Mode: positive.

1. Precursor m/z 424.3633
85.102 19 C6H13+
87.045 2
89.060 100
90.064 5
99.118 2
113.134 2
117.092 5
133.086 59
134.091 2
151.098 4
177.112 12
180.992 6
213.224 2
239.149 21 C10H23O6+ loss of C12H27N
257.252 6
322.315 5
383.190 5
407.337 33 C22H47O6+ loss of NH3
408.340 13
Call: [M+NH4]+ of C22H46O6: Laureth-5, CCCCCCCCCCCCOCCOCCOCCOCCOCCO, or an isomer much like it. Estimated probability 0.94. Retention 7.7 min.
Possible structures for C22H46O6 [M+NH4]+ (probability): Laureth-5, CCCCCCCCCCCCOCCOCCOCCOCCOCCO, p=0.40 | not listed, p=0.60

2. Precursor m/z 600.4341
87.045 2
89.060 20 C4H9O2+
95.086 3
97.102 2
101.060 4 C5H9O2+
105.070 3
107.086 2
109.101 4
125.096 3
133.086 14 C6H13O3+
145.088 4
177.114 2
189.112 3
227.127 3
227.200 100 C14H27O2+
228.204 16
Call: Likely formula C29H58O11 ([M+NH4]+, ion C29H62NO11+). Estimated probability 0.96. Retention 5.3 min.
Possible structures for C29H58O11 [M+NH4]+ (probability): CCCCCCCCCCCC(=O)OCCOCCOCCOCCOCC(O)COCCOCCOCCO (in silico), p=0.05 | CCCCCCCCCCCC(=O)OCCOCC(O)COCCOCCOCCOCCOCCOCCO (in silico), p=0.04 | CCCCCCCCCCCC(=O)OCCOCCOCCOCCOCCOCCOCCOCC(O)CO (in silico), p=0.03 | CCCCCCCCCCCC(=O)OCCOCCOCCOCC(O)COCCOCCOCCOCCO (in silico), p=0.03 | not listed, p=0.85

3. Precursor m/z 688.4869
81.070 2
87.045 3
89.060 31 C4H9O2+
95.086 3
101.060 4 C5H9O2+
107.086 3
109.101 2
125.096 3
133.086 27 C6H13O3+
145.086 6 C7H13O3+
177.112 5 C8H17O4+
189.112 4 C9H17O4+
227.200 100 C14H27O2+
228.204 17
483.310 2
Call: Likely formula C33H66O13 ([M+NH4]+, ion C33H70NO13+). Estimated probability 0.97. Retention 5.2 min.
Possible structures for C33H66O13 [M+NH4]+ (probability): CCCCCCCCCCCC(=O)OCCOCCOCCOCCOCCOCC(O)COCCOCCOCCOCCO (in silico), p=0.09 | CCCCCCCCCCCC(=O)OCCOCCOCCOCCOCCOCCOCCOCCOCCOCC(O)CO (in silico), p=0.05 | not listed, p=0.86

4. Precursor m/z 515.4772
76.076 80 C3H10NO+
77.080 3
95.086 3
109.101 3
240.232 21 C15H30NO+
241.216 5 C15H29O2+
241.236 3
258.242 100 C15H32NO2+
259.246 20
Call: The ion is C30H63N2O4+. Estimated probability 0.94. Retention 5.1 min.

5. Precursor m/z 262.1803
81.046 3
81.071 3
97.077 2
110.073 11
112.089 10
122.072 2 C8H10O+•
124.088 4
126.104 2
134.073 4 C9H10O+•
136.088 4 C9H12O+•
138.104 5
149.025 2
149.084 3 C9H11NO+•
151.099 4 C9H13NO+•
162.105 3 C11H14O+•
175.101 4
177.116 2 C11H15NO+•
179.107 2 C11H15O2+ loss of C5H9N
179.131 2 C11H17NO+•
189.093 4
245.155 3
262.180 100 C16H24NO2+ precursor
Call: The ion is C16H24NO2+. Estimated probability 0.94. Retention 7.2 min.

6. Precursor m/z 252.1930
81.070 22 C6H9+ loss of C7H18NNaO2
85.065 13 C5H9O+ loss of C8H18NNaO
93.070 13 C7H9+ loss of C6H18NNaO2
95.086 28 C7H11+ loss of C6H16NNaO2
99.082 8
107.086 23 C8H11+ loss of C5H16NNaO2
109.066 9
109.101 22 C8H13+ loss of C5H14NNaO2
111.082 13
119.086 10 C9H11+ loss of C4H16NNaO2
121.101 14 C9H13+ loss of C4H14NNaO2
123.082 12
125.096 20 C8H13O+ loss of C5H14NNaO
133.101 15 C10H13+ loss of C3H14NNaO2
135.117 13 C10H15+ loss of C3H12NNaO2
151.112 8 C10H15O+ loss of C3H12NNaO
159.119 8
196.060 14
217.160 9
224.092 13
235.170 13
252.193 100 C13H27NNaO2+ precursor
Call: Likely formula C13H27NO2 ([M+Na]+, ion C13H27NNaO2+). Likely class: Fatty Acyls. Another ion of the same compound would help confirm this. Estimated probability 0.92. Retention 4.4 min.

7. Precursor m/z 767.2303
365.063 33 C18H14NaO7+
366.066 7
380.086 15 C19H17NaO7+•
381.090 3
395.110 100 C20H20NaO7+
396.113 23
Call: The ion is C40H40NaO14+. Estimated probability 1.00. Retention 4.7 min.

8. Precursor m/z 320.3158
81.071 5
83.087 6
85.102 19 C6H13+
89.060 86
90.064 5
95.087 5
97.103 4
107.071 100 C4H11O3+
108.075 5
109.102 2
151.097 3
303.289 15 C18H39O3+ loss of NH3
304.297 5
Call: Likely formula C18H38O3 ([M+NH4]+, ion C18H42NO3+). Estimated probability 0.92. Retention 5.8 min.
Possible structures for C18H38O3 [M+NH4]+ (probability): 2-(2-tetradecoxyethoxy)ethanol, CCCCCCCCCCCCCCOCCOCCO, p=0.25 | CC(C)CCCCCCCCCCCOCCOCCO (in silico), p=0.04 | not listed, p=0.71

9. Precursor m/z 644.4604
81.070 2
87.045 3
89.060 22 C4H9O2+
95.086 3
101.060 4 C5H9O2+
107.086 3
109.101 3
133.086 17 C6H13O3+
145.086 5 C7H13O3+
177.112 3
189.112 2
227.200 100 C14H27O2+
228.204 17
Call: Likely formula C31H62O12 ([M+NH4]+, ion C31H66NO12+). Estimated probability 0.98. Retention 5.2 min.
Possible structures for C31H62O12 [M+NH4]+ (probability): CCCCCCCCCCCC(=O)OCCOCCOCCOCCOCCOCCOCCOCCOCC(O)CO, p=0.21 | CCCCCCCCCCCC(=O)OCCOCCOCCOCCOCC(O)COCCOCCOCCOCCO (in silico), p=0.06 | CCCCCCCCCCCC(=O)OCCOCC(O)COCCOCCOCCOCCOCCOCCOCCO (in silico), p=0.05 | not listed, p=0.68

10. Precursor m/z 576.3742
81.071 7
83.087 11
85.102 20 C6H13+
87.045 6
89.060 100 C4H9O2+
95.086 8 C7H11+
97.102 10 C7H13+
117.093 5
133.086 61 C6H13O3+
177.115 21 C11H15NO+•
195.125 5
227.200 11 C14H27O2+
283.175 17 C12H27O7+
285.278 10 C18H37O2+
329.310 5
405.365 5
447.355 5
450.417 11
451.417 8
479.393 63 C26H55O7+ loss of H3NO3S
480.398 22
496.419 13
Call: The ion is C26H58NO10S+. Estimated probability 0.97. Retention 6.2 min.

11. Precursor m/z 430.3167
81.070 40 C6H9+
85.065 29 C5H9O+
95.086 31 C7H11+
97.103 29
99.045 38 C5H7O2+
107.086 55 C8H11+
109.102 35 C8H13+
121.101 32 C9H13+
125.096 100 C8H13O+
127.112 46 C8H15O+
133.101 41 C10H13+
135.081 30 C9H11O+
151.112 31 C10H15O+
155.107 38 C9H15O2+
209.157 42
277.216 29
295.226 79 C18H31O3+ loss of C5H13NO3
298.274 60 C18H36NO2+ loss of C5H8O4
359.258 30 C23H35O3+ loss of H9NO3
377.268 84 C23H37O4+ loss of 2 H2O + NH3
378.271 29
395.281 91 C23H39O5+ loss of H2O + NH3
Call: The ion is C23H44NO6+. Estimated probability 0.97. Retention 4.2 min.

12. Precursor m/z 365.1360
81.070 2 C6H9+
85.102 3 C6H13+
89.060 15
90.063 2
93.071 1
95.086 3 C7H11+
107.087 1
109.101 3 C8H13+
111.046 1
119.086 1 C9H11+
121.101 2 C9H13+
123.119 1
133.086 6
177.114 2
195.123 3
221.121 1
243.100 3 C13H16NaO3+ loss of C7H6O2
303.237 2
320.294 2
322.315 1
349.297 3
365.136 100 C20H22NaO5+ precursor
Call: Likely formula C20H22O5 ([M+Na]+, ion C20H22NaO5+). Estimated probability 0.90. Retention 5.4 min.

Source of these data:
Listed for the study as a whole: Homo sapiens, environmental samples
Mass spectrometer: Orbitrap (Q-Exactive)
Study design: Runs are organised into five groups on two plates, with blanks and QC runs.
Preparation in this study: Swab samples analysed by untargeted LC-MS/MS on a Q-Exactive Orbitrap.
Sample metadata: material: swab
